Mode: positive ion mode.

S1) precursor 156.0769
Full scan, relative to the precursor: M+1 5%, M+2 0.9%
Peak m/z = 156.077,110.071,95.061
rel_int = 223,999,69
assignment = C6H10N3O2+ (precursor),C5H8N3+,C5H7N2+
Interpretation: The ion is C6H10N3O2+. Likely class: Carboxylic acids and derivatives. May be an in-source fragment. It comes off at 9.6 min. Collision energy 30.

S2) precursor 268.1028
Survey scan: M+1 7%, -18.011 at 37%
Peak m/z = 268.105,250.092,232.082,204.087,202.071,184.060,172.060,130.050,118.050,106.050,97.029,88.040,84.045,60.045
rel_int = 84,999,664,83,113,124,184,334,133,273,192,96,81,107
assignment = C9H18NO8+ (precursor),C9H16NO7+,C9H14NO6+,C8H14NO5+,C8H12NO5+,C8H10NO4+,C7H10NO4+,C5H8NO3+,C4H8NO3+,C3H8NO3+,C5H5O2+,C3H6NO2+,C4H6NO+,C2H6NO+
Interpretation: C9H18NO8+; most likely C9H17NO8 as [M+H]+. No structure assigned. It comes off at 9.6 min. Collision energy 30.
Candidates for C9H17NO8 [M+H]+, with the chance of each: N-(1-Deoxy-1-fructosyl)serine, O=C(O)C(CO)NCC1(O)OC(CO)C(O)C1O: 0.10 | none of these: 0.90

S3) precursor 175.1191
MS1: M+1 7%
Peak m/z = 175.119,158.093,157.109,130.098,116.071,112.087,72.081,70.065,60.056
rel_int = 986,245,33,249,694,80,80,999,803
assignment = C6H15N4O2+ (precursor),C6H12N3O2+,C6H13N4O+,C5H12N3O+,C5H10NO2+,C5H10N3+,C4H10N+,C4H8N+,-
Interpretation: Arginine, C6H14N4O2, [M+H]+, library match (level 2). SMILES O=C(O)C(N)CCCNC(=N)N. It comes off at 9.6 min. Collision energy 30.

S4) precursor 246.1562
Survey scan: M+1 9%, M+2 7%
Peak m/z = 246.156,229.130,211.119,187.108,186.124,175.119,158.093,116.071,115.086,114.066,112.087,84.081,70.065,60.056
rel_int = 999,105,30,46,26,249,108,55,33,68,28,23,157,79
assignment = C9H20N5O3+ (precursor),C9H17N4O3+,C9H15N4O2+,C8H15N2O3+,C8H16N3O2+,C6H15N4O2+,C6H12N3O2+,C5H10NO2+,C5H11N2O+,C4H8N3O+,C5H10N3+,C5H10N+,C4H8N+,-
Interpretation: Level 3: related to the [M+H]+ ion of 2-(2-amino-5-carbamimidamidopentanamido)-3-methylpentanoic acid, CCC(C)C(NC(=O)C(N)CCCN=C(N)N)C(=O)O, with -C3H6 (-42.0470 Da). So [M+H]+ of C9H19N5O3. The formula is firmer than the structure. It comes off at 9.6 min. Collision energy 30.

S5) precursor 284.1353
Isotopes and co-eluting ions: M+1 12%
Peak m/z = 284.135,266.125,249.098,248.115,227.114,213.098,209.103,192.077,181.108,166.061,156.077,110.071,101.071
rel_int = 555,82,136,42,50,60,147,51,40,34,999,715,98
assignment = C11H18N5O4+ (precursor),C11H16N5O3+,C11H13N4O3+,C11H14N5O2+,C9H15N4O3+,C8H13N4O3+,C9H13N4O2+,C9H10N3O2+,C8H13N4O+,-,C6H10N3O2+,C5H8N3+,C4H9N2O+
Interpretation: C11H18N5O4+; most likely C11H17N5O4 as [M+H]+. No structure assigned. Likely class: Carboxylic acids and derivatives. It comes off at 9.6 min. Collision energy 30.
Candidates for C11H17N5O4 [M+H]+, with the chance of each: Histidylglutamine, NC(=O)CCC(NC(=O)C(N)Cc1c[nH]cn1)C(=O)O: 0.10 | glutaminylhistidine, NC(=O)CCC(N)C(=O)NC(Cc1cnc[nH]1)C(=O)O: 0.04 | none of these: 0.86

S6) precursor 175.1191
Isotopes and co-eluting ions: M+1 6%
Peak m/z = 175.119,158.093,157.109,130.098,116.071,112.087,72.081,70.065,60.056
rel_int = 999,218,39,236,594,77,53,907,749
assignment = C6H15N4O2+ (precursor),C6H12N3O2+,C6H13N4O+,C5H12N3O+,C5H10NO2+,C5H10N3+,C4H10N+,C4H8N+,-
Interpretation: Level 2: Arginine | C6H14N4O2 | [M+H]+ | N=C(N)NCCCC(N)C(=O)O. Compound class: Carboxylic acids and derivatives. It comes off at 9.5 min. Collision energy 30.

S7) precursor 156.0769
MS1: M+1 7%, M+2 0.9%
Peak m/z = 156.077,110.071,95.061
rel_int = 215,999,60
assignment = C6H10N3O2+ (precursor),C5H8N3+,C5H7N2+
Interpretation: The ion is C6H10N3O2+. Likely class: Carboxylic acids and derivatives. May be an in-source fragment. It comes off at 9.5 min. Collision energy 30.

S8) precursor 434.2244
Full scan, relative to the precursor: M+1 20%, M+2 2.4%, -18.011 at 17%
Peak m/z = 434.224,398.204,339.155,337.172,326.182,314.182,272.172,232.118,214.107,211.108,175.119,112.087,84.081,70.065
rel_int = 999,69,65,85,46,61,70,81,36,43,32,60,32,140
assignment = C17H32N5O8+ (precursor),C17H28N5O6+,C16H23N2O6+,C12H25N4O7+,-,C13H24N5O4+,C11H22N5O3+,C10H18NO5+,C10H16NO4+,C10H15N2O3+,C6H15N4O2+,C5H10N3+,C5H10N+,C4H8N+
Interpretation: C17H32N5O8+; most likely C17H31N5O8 as [M+H]+. No structure assigned. Likely class: Carboxylic acids and derivatives. It comes off at 9.5 min. Collision energy 30.

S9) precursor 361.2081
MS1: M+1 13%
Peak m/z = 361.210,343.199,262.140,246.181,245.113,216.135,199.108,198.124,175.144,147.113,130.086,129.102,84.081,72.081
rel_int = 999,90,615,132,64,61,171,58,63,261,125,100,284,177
assignment = C15H29N4O6+ (precursor),C15H27N4O5+,C10H20N3O5+,C11H24N3O3+,C10H17N2O5+,C9H18N3O3+,C9H15N2O3+,C9H16N3O2+,C8H19N2O2+,C6H15N2O2+,C6H12NO2+,C6H13N2O+,C5H10N+,C4H10N+
Interpretation: C15H29N4O6+; most likely C15H28N4O6 as [M+H]+. No structure assigned. It comes off at 9.6 min. Collision energy 30.

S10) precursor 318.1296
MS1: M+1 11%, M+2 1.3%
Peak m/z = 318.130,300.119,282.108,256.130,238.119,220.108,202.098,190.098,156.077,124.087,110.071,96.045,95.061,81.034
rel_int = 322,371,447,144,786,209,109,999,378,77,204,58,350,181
assignment = C12H20N3O7+ (precursor),C12H18N3O6+,C12H16N3O5+,C11H18N3O4+,C11H16N3O3+,C11H14N3O2+,C11H12N3O+,C10H12N3O+,C6H10N3O2+,C6H10N3+,C5H8N3+,C5H6NO+,C5H7N2+,C5H5O+
Interpretation: C12H20N3O7+; most likely C12H19N3O7 as [M+H]+. No structure assigned. Likely class: Carboxylic acids and derivatives. It comes off at 9.6 min. Collision energy 30.
Candidates for C12H19N3O7 [M+H]+, with the chance of each: <small>D</small>-Fructose-<small>L</small>-histidine, O=C(O)C(Cc1cnc[nH]1)NCC(=O)C(O)C(O)C(O)CO: 0.20 | N-(1-Deoxy-1-fructosyl)histidine, O=C(O)C(Cc1c[nH]cn1)NCC1(O)OC(CO)C(O)C1O: 0.12 | O=C(O)C(Cc1cnc[nH]1)NCC1(O)OCC(O)C(O)C1O: 0.05 | none of these: 0.63

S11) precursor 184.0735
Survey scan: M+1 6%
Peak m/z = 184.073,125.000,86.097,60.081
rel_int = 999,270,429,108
assignment = C5H15NO4P+ (precursor),C2H6O4P+,C5H12N+,C3H10N+
Interpretation: The ion is C5H15NO4P+. It comes off at 9.6 min. Collision energy 30.

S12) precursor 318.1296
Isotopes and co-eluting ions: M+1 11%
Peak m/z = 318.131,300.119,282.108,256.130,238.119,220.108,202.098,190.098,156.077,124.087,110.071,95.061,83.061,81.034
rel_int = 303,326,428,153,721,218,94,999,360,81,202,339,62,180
assignment = C12H20N3O7+ (precursor),C12H18N3O6+,C12H16N3O5+,C11H18N3O4+,C11H16N3O3+,C11H14N3O2+,C11H12N3O+,C10H12N3O+,C6H10N3O2+,C6H10N3+,C5H8N3+,C5H7N2+,C4H7N2+,C5H5O+
Interpretation: C12H20N3O7+; most likely C12H19N3O7 as [M+H]+. No structure assigned. Likely class: Carboxylic acids and derivatives. It comes off at 9.5 min. Collision energy 30.
Candidates for C12H19N3O7 [M+H]+, with the chance of each: <small>D</small>-Fructose-<small>L</small>-histidine, O=C(O)C(Cc1cnc[nH]1)NCC(=O)C(O)C(O)C(O)CO: 0.20 | N-(1-Deoxy-1-fructosyl)histidine, O=C(O)C(Cc1c[nH]cn1)NCC1(O)OC(CO)C(O)C1O: 0.12 | O=C(O)C(Cc1cnc[nH]1)NCC1(O)OCC(O)C(O)C1O: 0.05 | none of these: 0.63

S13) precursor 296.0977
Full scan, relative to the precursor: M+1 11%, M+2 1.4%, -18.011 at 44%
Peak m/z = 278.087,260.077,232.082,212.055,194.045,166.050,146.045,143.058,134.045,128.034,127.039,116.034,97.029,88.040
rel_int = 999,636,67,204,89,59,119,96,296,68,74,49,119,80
assignment = C10H16NO8+,C10H14NO7+,C9H14NO6+,C9H10NO5+,C9H8NO4+,C8H8NO3+,C5H8NO4+,-,C4H8NO4+,C5H6NO3+,C6H7O3+,C4H6NO3+,C5H5O2+,C3H6NO2+
Interpretation: C10H18NO9+; most likely C10H17NO9 as [M+H]+. No structure assigned. Likely class: Carboxylic acids and derivatives. It comes off at 9.5 min. Collision energy 30.
Candidates for C10H17NO9 [M+H]+, with the chance of each: O=C(O)CC(NCC(=O)C(O)C(O)C(O)CO)C(=O)O: 0.27 | O=C(O)CC(NCC1(O)OC(CO)C(O)C1O)C(=O)O: 0.06 | none of these: 0.67

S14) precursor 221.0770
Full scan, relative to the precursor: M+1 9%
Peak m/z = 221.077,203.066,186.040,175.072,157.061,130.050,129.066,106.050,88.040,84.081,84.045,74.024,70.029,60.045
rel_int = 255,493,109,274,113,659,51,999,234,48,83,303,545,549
assignment = C7H13N2O6+ (precursor),C7H11N2O5+,C7H8NO5+,C6H11N2O4+,C6H9N2O3+,C5H8NO3+,C5H9N2O2+,C3H8NO3+,C3H6NO2+,C5H10N+,C4H6NO+,C2H4NO2+,C3H4NO+,C2H6NO+
Interpretation: C7H13N2O6+; most likely C7H12N2O6 as [M+H]+. No structure assigned. It comes off at 9.6 min. Collision energy 30.
Candidates for C7H12N2O6 [M+H]+, with the chance of each: beta-Aspartylserine, NC(CC(=O)NC(CO)C(=O)O)C(=O)O: 0.37 | Asp-Ser, NC(CC(=O)O)C(=O)NC(CO)C(=O)O: 0.04 | none of these: 0.59

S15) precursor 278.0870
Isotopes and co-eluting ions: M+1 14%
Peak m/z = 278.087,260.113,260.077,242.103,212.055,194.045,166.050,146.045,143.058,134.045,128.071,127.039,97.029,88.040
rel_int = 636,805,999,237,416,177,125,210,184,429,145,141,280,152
assignment = C10H16NO8+ (precursor),-,C10H14NO7+,-,C9H10NO5+,C9H8NO4+,C8H8NO3+,C5H8NO4+,-,C4H8NO4+,C6H10NO2+,C6H7O3+,C5H5O2+,C3H6NO2+
Interpretation: The ion is C10H16NO8+. Likely class: Carboxylic acids and derivatives. It comes off at 9.5 min. Collision energy 30.
Candidates for C10H17NO9 [M+H-H2O]+, with the chance of each: O=C(O)CC(NCC(=O)C(O)C(O)C(O)CO)C(=O)O: 0.45 | O=C(O)CC(NCC1(O)OC(CO)C(O)C1O)C(=O)O: 0.10 | O=CC(NC(CC(=O)O)C(=O)O)C(O)C(O)C(O)CO: 0.08 | none of these: 0.37

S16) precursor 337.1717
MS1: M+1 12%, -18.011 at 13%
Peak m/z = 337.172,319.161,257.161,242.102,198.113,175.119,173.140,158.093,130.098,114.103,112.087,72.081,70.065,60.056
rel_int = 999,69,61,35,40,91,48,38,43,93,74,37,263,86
assignment = C12H25N4O7+ (precursor),C12H23N4O6+,C11H21N4O3+,C11H16NO5+,C10H16NO3+,C6H15N4O2+,C7H17N4O+,C6H12N3O2+,C5H12N3O+,C5H12N3+,C5H10N3+,C4H10N+,C4H8N+,-
Interpretation: The ion is C12H25N4O7+. It comes off at 9.6 min. Collision energy 30.

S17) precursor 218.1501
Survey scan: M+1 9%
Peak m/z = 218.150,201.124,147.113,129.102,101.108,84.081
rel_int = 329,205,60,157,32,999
assignment = C9H20N3O3+ (precursor),C9H17N2O3+,C6H15N2O2+,C6H13N2O+,-,C5H10N+
Interpretation: The ion is C9H20N3O3+. Likely class: Carboxylic acids and derivatives. It comes off at 9.5 min. Collision energy 30.

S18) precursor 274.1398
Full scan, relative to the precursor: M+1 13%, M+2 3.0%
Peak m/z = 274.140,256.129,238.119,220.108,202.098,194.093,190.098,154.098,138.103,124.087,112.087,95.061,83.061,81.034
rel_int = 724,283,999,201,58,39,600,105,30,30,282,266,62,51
assignment = C11H20N3O5+ (precursor),C11H18N3O4+,C11H16N3O3+,C11H14N3O2+,C11H12N3O+,-,C10H12N3O+,C7H12N3O+,-,-,C5H10N3+,C5H7N2+,C4H7N2+,C5H5O+
Interpretation: The ion is C11H20N3O5+. It comes off at 9.6 min. Collision energy 30.

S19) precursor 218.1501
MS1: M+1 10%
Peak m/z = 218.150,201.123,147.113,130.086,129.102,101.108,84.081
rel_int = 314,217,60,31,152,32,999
assignment = C9H20N3O3+ (precursor),C9H17N2O3+,C6H15N2O2+,-,C6H13N2O+,-,C5H10N+
Interpretation: The ion is C9H20N3O3+. Likely class: Carboxylic acids and derivatives. It comes off at 9.6 min. Collision energy 30.

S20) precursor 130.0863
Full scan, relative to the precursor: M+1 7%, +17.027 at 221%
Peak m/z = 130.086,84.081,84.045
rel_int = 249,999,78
assignment = C6H12NO2+ (precursor),C5H10N+,C4H6NO+
Interpretation: The ion is C6H12NO2+. Likely class: Carboxylic acids and derivatives. May be an in-source fragment. It comes off at 9.6 min. Collision energy 30.

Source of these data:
MS platform: Thermo Q Exactive HF hybrid Orbitrap
Sample: run type: pooled QC; material: Feces; chromatography: HILIC; XBridge BEH Amide (100 x 2.1mm,2.5um)
Study: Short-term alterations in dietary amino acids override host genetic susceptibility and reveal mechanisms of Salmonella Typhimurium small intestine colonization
